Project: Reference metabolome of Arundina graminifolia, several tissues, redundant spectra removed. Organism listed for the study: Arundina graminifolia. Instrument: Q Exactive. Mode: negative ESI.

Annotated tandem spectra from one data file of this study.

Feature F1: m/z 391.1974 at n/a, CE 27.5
59.0138:100[C2H3O2-] 61.9883:38 71.0138:20[C3H3O2-] 73.0295:9[C3H5O2-] 89.0245:14[C3H5O3-] 101.0245:15[C4H5O3-] 113.0245:9[C5H5O3-] 119.0351:7[C4H7O4-] 167.0350:13[C8H7O4-] 349.1866:17[C16H29O8- (loss of C2H2O)]
Interpretation: Ion formula C18H31O9-; adduct and structure open. Class: Prenol lipids.

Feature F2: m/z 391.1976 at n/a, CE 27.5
59.0138:100[C2H3O2-] 71.0138:28[C3H3O2-] 73.0295:18[C3H5O2-] 85.0295:8[C4H5O2-] 89.0245:20[C3H5O3-] 101.0245:24[C4H5O3-] 113.0245:11[C5H5O3-] 119.0350:9[C4H7O4-] 161.0455:10[C6H9O5-] 349.1868:16[C16H29O8- (loss of C2H2O)]
Interpretation: Likely formula C18H32O9 ([M-H]-, ion C18H31O9-). Class: Prenol lipids.

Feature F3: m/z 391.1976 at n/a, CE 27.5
59.0138:100[C2H3O2-] 71.0139:8[C3H3O2-] 89.0245:15[C3H5O3-] 101.0243:6[C4H5O3-] 113.0246:5[C5H5O3-] 119.0352:6[C4H7O4-] 164.0718:4 166.0880:3 357.1451:11 374.1725:4
Interpretation: Ion formula C18H31O9-; adduct and structure open. Class: Fatty Acyls.

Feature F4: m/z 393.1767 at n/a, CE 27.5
59.0138:76[C2H3O2-] 71.0138:100[C3H3O2-] 73.0295:28[C3H5O2-] 85.0295:46[C4H5O2-] 89.0244:22[C3H5O3-] 101.0244:57[C4H5O3-] 113.0245:41[C5H5O3-] 161.0456:57[C6H9O5-] 247.1186:77[C11H19O6- (loss of C6H10O4)] 393.1761:85[C17H29O10- (precursor)]
Interpretation: Ion formula C17H29O10-; adduct and structure open.

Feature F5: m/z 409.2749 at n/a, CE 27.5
57.0346:12[C3H5O-] 83.0502:7[C5H7O-] 123.0816:7[C8H11O-] 136.0531:100[C8H8O2-•] 149.0609:93[C9H9O2-] 150.0679:9 162.0687:42[C10H10O2-•] 202.1000:12[C13H14O2-•] 394.2509:9 409.2748:80[C27H37O3- (precursor)]
Interpretation: Likely formula C27H38O3 ([M-H]-, ion C27H37O3-). Class: Prenol lipids.

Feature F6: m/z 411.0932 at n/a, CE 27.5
59.0138:20[C2H3O2-] 83.0139:35[C4H3O2-] 85.0295:94[C4H5O2-] 111.0088:100[C5H3O3-] 119.0503:20[C8H7O-] 129.0195:37[C5H5O4-] 145.0296:28[C9H5O2-] 163.0400:17[C9H7O3-] 205.0352:26[C7H9O7-] 265.0564:27[C9H13O9- (loss of C9H6O2)]
Interpretation: Ion formula C18H19O11-; adduct and structure open.

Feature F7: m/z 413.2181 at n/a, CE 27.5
59.0138:37[C2H3O2-] 71.0138:32[C3H3O2-] 73.0295:10[C3H5O2-] 85.0295:16[C4H5O2-] 89.0244:7[C3H5O3-] 101.0245:17[C4H5O3-] 113.0245:12[C5H5O3-] 235.1703:11[C15H23O2- (loss of C6H10O6)] 251.1651:7[C15H23O3- (loss of C6H10O5)] 413.2178:100[C21H33O8- (precursor)]
Interpretation: Likely formula C21H34O8 ([M-H]-, ion C21H33O8-). Class: Prenol lipids.

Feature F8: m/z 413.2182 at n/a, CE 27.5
59.0138:100[C2H3O2-] 71.0139:9[C3H3O2-] 73.0294:2 83.0139:2 85.0294:4[C4H5O2-] 89.0244:2 101.0245:7[C4H5O3-] 113.0245:4 161.0455:3 371.2072:9
Interpretation: Ion formula C21H33O8-; adduct and structure open.

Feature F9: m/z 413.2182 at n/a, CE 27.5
59.0138:100[C2H3O2-] 71.0139:9[C3H3O2-] 73.0294:2 83.0139:2 85.0294:4[C4H5O2-] 89.0244:2 101.0245:7[C4H5O3-] 113.0245:4 161.0455:3 371.2072:9
Interpretation: Ion formula C21H33O8-; adduct and structure open.

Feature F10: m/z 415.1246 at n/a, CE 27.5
81.0346:14[C5H5O-] 95.0503:7[C6H7O-] 99.0452:13[C5H7O2-] 123.0453:7[C7H7O2-] 125.0245:42[C6H5O3-] 137.0243:6[C7H5O3-] 167.0349:100[C8H7O4-] 197.0454:26[C9H9O5-] 287.0775:9[C12H15O8- (loss of C6H8O3)] 295.0822:17[C14H15O7- (loss of C4H8O4)]
Interpretation: Likely formula C18H24O11 ([M-H]-, ion C18H23O11-).

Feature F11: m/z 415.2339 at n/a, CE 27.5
59.0138:87[C2H3O2-] 71.0138:100[C3H3O2-] 73.0295:20[C3H5O2-] 85.0295:39[C4H5O2-] 89.0245:70[C3H5O3-] 101.0245:66[C4H5O3-] 113.0245:47[C5H5O3-] 119.0351:36[C4H7O4-] 161.0455:31[C6H9O5-] 415.2340:34[C21H35O8- (precursor)]
Interpretation: Likely formula C21H36O8 ([M-H]-, ion C21H35O8-). Class: Prenol lipids.

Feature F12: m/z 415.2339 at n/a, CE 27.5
59.0138:100[C2H3O2-] 71.0138:79[C3H3O2-] 73.0294:9[C3H5O2-] 85.0295:22[C4H5O2-] 89.0245:78[C3H5O3-] 101.0245:50[C4H5O3-] 113.0245:33[C5H5O3-] 119.0351:34[C4H7O4-] 161.0458:14[C6H9O5-] 179.0564:6[C6H11O6-]
Interpretation: Likely formula C21H36O8 ([M-H]-, ion C21H35O8-). Class: Prenol lipids.

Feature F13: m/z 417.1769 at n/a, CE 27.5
59.0138:100[C2H3O2-] 71.0137:18[C3H3O2-] 73.0296:6[C3H5O2-] 85.0294:7[C4H5O2-] 101.0246:12[C4H5O3-] 113.0246:7[C5H5O3-] 161.0455:8[C6H9O5-] 181.0509:7[C9H9O4-] 227.0350:5[C13H7O4- (loss of C6H22O6)] 331.1763:14[C16H27O7- (loss of C3H2O3)]
Interpretation: Ion formula C19H29O10-; adduct and structure open.

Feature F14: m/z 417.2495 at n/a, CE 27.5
59.0138:66[C2H3O2-] 71.0138:100[C3H3O2-] 73.0295:21[C3H5O2-] 85.0295:39[C4H5O2-] 89.0245:39[C3H5O3-] 101.0245:63[C4H5O3-] 113.0246:37[C5H5O3-] 119.0350:15[C4H7O4-] 161.0455:41[C6H9O5-] 417.2507:35[C21H37O8- (precursor)]
Interpretation: Likely formula C21H38O8 ([M-H]-, ion C21H37O8-). Class: Prenol lipids.

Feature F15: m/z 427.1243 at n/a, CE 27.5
59.0138:14[C2H3O2-] 71.0139:5[C3H3O2-] 91.0554:8 117.0711:56[C9H9-] 161.0608:100[C10H9O2-] 162.0644:6 187.0399:5 205.0505:60[C11H9O4-] 206.0542:4 427.1246:12[C19H23O11- (precursor)]
Interpretation: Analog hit: Ainsliaside B | C=C1C(=O)OC2C=C(C)CCC=C(C(=O)OC3OC(CO)C(O)C(O)C3O)CCC12 | [M+CH3COO]- | delta -56.0626 | -C4H8. Formula C17H20O9, [M+CH3COO]-. The scaffold is a hypothesis.

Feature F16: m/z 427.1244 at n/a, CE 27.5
59.0138:14[C2H3O2-] 71.0139:4[C3H3O2-] 91.0553:9 117.0711:57[C9H9-] 161.0608:100[C10H9O2-] 162.0643:6 187.0402:5 205.0505:59[C11H9O4-] 206.0541:4 427.1245:12[C19H23O11- (precursor)]
Interpretation: Level 3: related to the [M+CH3COO]- ion of Ainsliaside B, C=C1C(=O)OC2C=C(C)CCC=C(C(=O)OC3OC(CO)C(O)C(O)C3O)CCC12, with -C4H8 (-56.0626 Da). So [M+CH3COO]- of C17H20O9. The formula is firmer than the structure.

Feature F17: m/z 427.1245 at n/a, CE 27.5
59.0138:10[C2H3O2-] 71.0138:5[C3H3O2-] 91.0553:12 113.0246:6[C5H5O3-] 117.0711:52[C9H9-] 161.0609:100[C10H9O2-] 162.0643:6 205.0506:63[C11H9O4-] 206.0539:5 427.1243:21[C19H23O11- (precursor)]
Interpretation: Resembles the [M+CH3COO]- spectrum of Ainsliaside B (C=C1C(=O)OC2C=C(C)CCC=C(C(=O)OC3OC(CO)C(O)C(O)C3O)CCC12, m/z 483.1872); the precursor differs by -C4H8. Formula C17H20O9, [M+CH3COO]-. Treat the relationship as a lead only.

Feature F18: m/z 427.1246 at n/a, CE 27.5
59.0138:17[C2H3O2-] 71.0138:8[C3H3O2-] 85.0296:6 91.0553:8 101.0246:6[C4H5O3-] 117.0711:50[C9H9-] 128.0351:5 161.0608:100[C10H9O2-] 205.0505:71[C11H9O4-] 427.1238:23[C19H23O11- (precursor)]
Interpretation: Level 3: related to the [M+CH3COO]- ion of Ainsliaside B, C=C1C(=O)OC2C=C(C)CCC=C(C(=O)OC3OC(CO)C(O)C(O)C3O)CCC12, with -C4H8 (-56.0626 Da). So [M+CH3COO]- of C17H20O9. The formula is firmer than the structure.

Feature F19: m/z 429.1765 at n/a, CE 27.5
59.0138:100[C2H3O2-] 71.0138:15[C3H3O2-] 89.0245:15[C3H5O3-] 107.0504:16[C7H7O-] 113.0246:8[C5H5O3-] 161.0970:12[C11H13O-] 187.1129:14[C13H15O-] 223.1339:67[C13H19O3-] 267.1237:68[C14H19O5- (loss of C6H10O5)] 429.1746:8[C20H29O10- (precursor)]
Interpretation: Likely formula C20H30O10 ([M-H]-, ion C20H29O10-).

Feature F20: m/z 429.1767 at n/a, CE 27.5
59.0138:100[C2H3O2-] 71.0139:12[C3H3O2-] 89.0245:13[C3H5O3-] 101.0245:7[C4H5O3-] 107.0502:4[C7H7O-] 113.0246:6[C5H5O3-] 119.0348:5[C4H7O4-] 187.1123:5 223.1340:31[C13H19O3-] 267.1238:40[C14H19O5- (loss of C6H10O5)]
Interpretation: Likely formula C20H30O10 ([M-H]-, ion C20H29O10-).
